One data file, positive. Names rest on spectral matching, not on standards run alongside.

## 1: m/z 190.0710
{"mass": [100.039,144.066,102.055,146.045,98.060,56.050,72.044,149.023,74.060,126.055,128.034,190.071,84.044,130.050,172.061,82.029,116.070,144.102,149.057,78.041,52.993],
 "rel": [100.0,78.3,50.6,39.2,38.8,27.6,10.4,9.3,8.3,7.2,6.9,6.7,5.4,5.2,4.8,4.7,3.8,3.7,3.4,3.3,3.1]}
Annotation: Likely formula C7H11NO5 ([M+H]+, ion C7H12NO5+). Class: Carboxylic acids and derivatives. Elutes at 9.3 min.
Peak formulas, by exact mass: m/z 56.050 C3H6N+; m/z 72.044 C3H6NO+; m/z 74.060 C3H8NO+; m/z 82.029 C4H4NO+; m/z 84.044 C4H6NO+; m/z 98.060 C5H8NO+ (loss of C2H4O4); m/z 100.039 C4H6NO2+ (loss of C3H6O3); m/z 102.055 C4H8NO2+ (loss of C3H4O3); m/z 126.055 C6H8NO2+ (loss of CH2O2 + H2O); m/z 128.034 C5H6NO3+ (loss of C2H6O2); m/z 130.050 C5H8NO3+ (loss of C2H4O2); m/z 144.066 C6H10NO3+ (loss of CH2O2); m/z 146.045 C5H8NO4+ (loss of C2H4O); m/z 172.061 C7H10NO4+ (loss of H2O); m/z 190.071 C7H12NO5+ precursor

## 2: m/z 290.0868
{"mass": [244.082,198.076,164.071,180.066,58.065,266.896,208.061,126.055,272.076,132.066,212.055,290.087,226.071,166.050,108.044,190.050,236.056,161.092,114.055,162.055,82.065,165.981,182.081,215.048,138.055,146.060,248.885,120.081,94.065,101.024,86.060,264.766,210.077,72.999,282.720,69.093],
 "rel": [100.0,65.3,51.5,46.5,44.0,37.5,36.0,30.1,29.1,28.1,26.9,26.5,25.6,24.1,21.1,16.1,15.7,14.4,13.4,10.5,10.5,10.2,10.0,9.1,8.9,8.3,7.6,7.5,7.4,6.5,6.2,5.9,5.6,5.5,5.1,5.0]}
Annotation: Composition C11H16NO8+; not identified further. Class: Carboxylic acids and derivatives. Elutes at 9.3 min.
Peak formulas, by exact mass: m/z 58.065 C3H8N+; m/z 82.065 C5H8N+; m/z 86.060 C4H8NO+; m/z 94.065 C6H8N+; m/z 101.024 C4H5O3+; m/z 108.044 C6H6NO+; m/z 114.055 C5H8NO2+; m/z 120.081 C8H10N+; m/z 126.055 C6H8NO2+; m/z 132.066 C5H10NO3+; m/z 138.055 C7H8NO2+; m/z 146.060 C9H8NO+; m/z 162.055 C9H8NO2+; m/z 164.071 C9H10NO2+; m/z 166.050 C8H8NO3+; m/z 180.066 C9H10NO3+; m/z 182.081 C9H12NO3+; m/z 190.050 C10H8NO3+; m/z 198.076 C9H12NO4+ (loss of C2H4O4); m/z 208.061 C10H10NO4+ (loss of CH6O4); m/z 210.077 C10H12NO4+ (loss of CH4O4); m/z 212.055 C9H10NO5+ (loss of C2H6O3); m/z 226.071 C10H12NO5+ (loss of CH2O2 + H2O); m/z 236.056 C11H10NO5+ (loss of 3 H2O); m/z 244.082 C10H14NO6+ (loss of CH2O2); m/z 272.076 C11H14NO7+ (loss of H2O); m/z 290.087 C11H16NO8+ precursor

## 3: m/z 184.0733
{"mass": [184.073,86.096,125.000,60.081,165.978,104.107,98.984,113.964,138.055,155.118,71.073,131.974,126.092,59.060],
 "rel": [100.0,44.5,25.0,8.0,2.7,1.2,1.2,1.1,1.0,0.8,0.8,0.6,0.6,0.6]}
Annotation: Composition C5H15NO4P+; not identified further. Elutes at 9.3 min.
Peak formulas, by exact mass: m/z 60.081 C3H10N+; m/z 86.096 C5H12N+ (loss of H3PO4); m/z 125.000 C2H6O4P+ (loss of C3H9N); m/z 184.073 C5H15NO4P+ precursor

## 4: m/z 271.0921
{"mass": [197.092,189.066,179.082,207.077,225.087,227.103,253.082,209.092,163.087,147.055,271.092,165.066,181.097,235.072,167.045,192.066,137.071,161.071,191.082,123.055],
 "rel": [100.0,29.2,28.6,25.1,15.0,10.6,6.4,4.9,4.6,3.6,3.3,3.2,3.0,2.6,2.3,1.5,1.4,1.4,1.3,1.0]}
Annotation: Likely formula C11H14N2O6 ([M+H]+, ion C11H15N2O6+). Elutes at 9.4 min.
Peak formulas, by exact mass: m/z 163.087 C9H11N2O+; m/z 179.082 C9H11N2O2+ (loss of C2H4O4); m/z 189.066 C10H9N2O2+ (loss of CH6O4); m/z 197.092 C9H13N2O3+ (loss of C2H2O3); m/z 207.077 C10H11N2O3+ (loss of CH2O2 + H2O); m/z 209.092 C10H13N2O3+ (loss of CH2O3); m/z 225.087 C10H13N2O4+ (loss of CH2O2); m/z 227.103 C10H15N2O4+ (loss of CO2); m/z 253.082 C11H13N2O5+ (loss of H2O); m/z 271.092 C11H15N2O6+ precursor

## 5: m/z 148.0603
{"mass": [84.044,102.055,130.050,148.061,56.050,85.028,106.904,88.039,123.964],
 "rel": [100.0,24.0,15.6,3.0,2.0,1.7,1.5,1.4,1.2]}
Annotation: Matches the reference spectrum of glutamic acid. Formula C5H9NO4, ion [M+H]+, structure NC(CCC(=O)O)C(=O)O. Regioisomers cannot be ruled out by MS2. (Organic acids and derivatives / Carboxylic acids and derivatives). Elutes at 9.3 min.
Peak formulas, by exact mass: m/z 56.050 C3H6N+ (loss of C2H4O4); m/z 84.044 C4H6NO+ (loss of CH2O2 + H2O); m/z 85.028 C4H5O2+ (loss of CH5NO2); m/z 102.055 C4H8NO2+ (loss of CH2O2); m/z 130.050 C5H8NO3+ (loss of H2O); m/z 148.061 C5H10NO4+ precursor

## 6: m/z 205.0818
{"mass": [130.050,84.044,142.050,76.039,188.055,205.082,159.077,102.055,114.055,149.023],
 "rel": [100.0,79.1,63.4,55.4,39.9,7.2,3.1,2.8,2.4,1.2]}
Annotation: [M+H]+, C7H12N2O5, NC(CCC(=O)NCC(=O)O)C(=O)O, Glutamylglycine [level 2] A positional isomer or stereoisomer could give the same spectrum. (Carboxylic acids and derivatives). Elutes at 9.3 min.
Peak formulas, by exact mass: m/z 76.039 C2H6NO2+; m/z 84.044 C4H6NO+; m/z 102.055 C4H8NO2+; m/z 114.055 C5H8NO2+ (loss of C2H5NO3); m/z 130.050 C5H8NO3+ (loss of C2H5NO2); m/z 142.050 C6H8NO3+ (loss of CH5NO2); m/z 159.077 C6H11N2O3+ (loss of CH2O2); m/z 188.055 C7H10NO5+ (loss of NH3); m/z 205.082 C7H13N2O5+ precursor

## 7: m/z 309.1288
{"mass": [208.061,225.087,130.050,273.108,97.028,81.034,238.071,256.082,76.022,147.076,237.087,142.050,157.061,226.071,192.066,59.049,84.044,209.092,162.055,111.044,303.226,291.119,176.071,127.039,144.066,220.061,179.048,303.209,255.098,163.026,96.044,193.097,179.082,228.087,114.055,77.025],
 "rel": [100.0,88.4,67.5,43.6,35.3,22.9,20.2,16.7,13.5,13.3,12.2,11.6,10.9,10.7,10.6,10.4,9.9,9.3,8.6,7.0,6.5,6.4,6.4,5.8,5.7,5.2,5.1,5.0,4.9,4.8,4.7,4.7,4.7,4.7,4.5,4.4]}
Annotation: Likely formula C11H20N2O8 ([M+H]+, ion C11H21N2O8+). Class: Carboxylic acids and derivatives. Elutes at 9.3 min.
Peak formulas, by exact mass: m/z 59.049 C3H7O+; m/z 81.034 C5H5O+; m/z 84.044 C4H6NO+; m/z 96.044 C5H6NO+; m/z 97.028 C5H5O2+; m/z 111.044 C6H7O2+; m/z 114.055 C5H8NO2+; m/z 127.039 C6H7O3+; m/z 130.050 C5H8NO3+; m/z 142.050 C6H8NO3+; m/z 144.066 C6H10NO3+; m/z 147.076 C5H11N2O3+; m/z 157.061 C6H9N2O3+; m/z 162.055 C9H8NO2+; m/z 176.071 C10H10NO2+; m/z 179.082 C9H11N2O2+; m/z 192.066 C10H10NO3+; m/z 193.097 C10H13N2O2+; m/z 208.061 C10H10NO4+; m/z 209.092 C10H13N2O3+; m/z 220.061 C11H10NO4+ (loss of H11NO4); m/z 225.087 C10H13N2O4+ (loss of CH8O4); m/z 226.071 C10H12NO5+ (loss of CH9NO3); m/z 228.087 C10H14NO5+ (loss of CH7NO3); m/z 237.087 C11H13N2O4+ (loss of H8O4); m/z 238.071 C11H12NO5+ (loss of H9NO3); m/z 255.098 C11H15N2O5+ (loss of 3 H2O); m/z 256.082 C11H14NO6+ (loss of 2 H2O + NH3); m/z 273.108 C11H17N2O6+ (loss of 2 H2O); m/z 291.119 C11H19N2O7+ (loss of H2O)
Candidates for C11H20N2O8 [M+H]+, with the chance of each: NC(=O)CCC(NCC(=O)C(O)C(O)C(O)CO)C(=O)O (0.45); NC(=O)CCC(NC(C=O)C(O)C(O)C(O)CO)C(=O)O (in silico) (0.03); other (0.52)

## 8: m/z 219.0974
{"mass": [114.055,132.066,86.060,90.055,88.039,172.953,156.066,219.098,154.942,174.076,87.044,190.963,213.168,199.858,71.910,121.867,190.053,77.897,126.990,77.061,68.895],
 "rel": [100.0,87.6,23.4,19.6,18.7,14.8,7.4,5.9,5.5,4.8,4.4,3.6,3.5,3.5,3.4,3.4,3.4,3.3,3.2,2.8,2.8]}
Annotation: Likely formula C8H14N2O5 ([M+H]+, ion C8H15N2O5+). Class: Carboxylic acids and derivatives. Elutes at 9.2 min.
Peak formulas, by exact mass: m/z 86.060 C4H8NO+; m/z 87.044 C4H7O2+; m/z 88.039 C3H6NO2+; m/z 90.055 C3H8NO2+; m/z 114.055 C5H8NO2+; m/z 132.066 C5H10NO3+ (loss of C3H5NO2); m/z 156.066 C7H10NO3+ (loss of CH5NO2); m/z 174.076 C7H12NO4+ (loss of CH3NO); m/z 219.098 C8H15N2O5+ precursor

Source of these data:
Source: Komagataella phaffii
Instrument: Q Exactive HF
Preparation in this study: HILIC separation on ACQUITY UPLC BEH Amide column (2.1 x 150 mm, 1.7 um), 10 mM ammonium formate with 0.125% formic acid, water/acetonitrile gradient; Q Exactive HF data-dependent MS/MS, positive mode.
Study design: Untargeted HILIC LC-MS/MS metabolomics of the yeast Komagataella phaffii, acquired in positive ion mode on a Q Exactive HF. The dataset holds a single run and supports no comparison between groups.
Method: HILIC BEH Amide, positive mode, Q Exactive HF, ddMS2
Data set: Komagataella phaffii metabolites BEH Amide 10mM HCOONH4 17min
MassIVE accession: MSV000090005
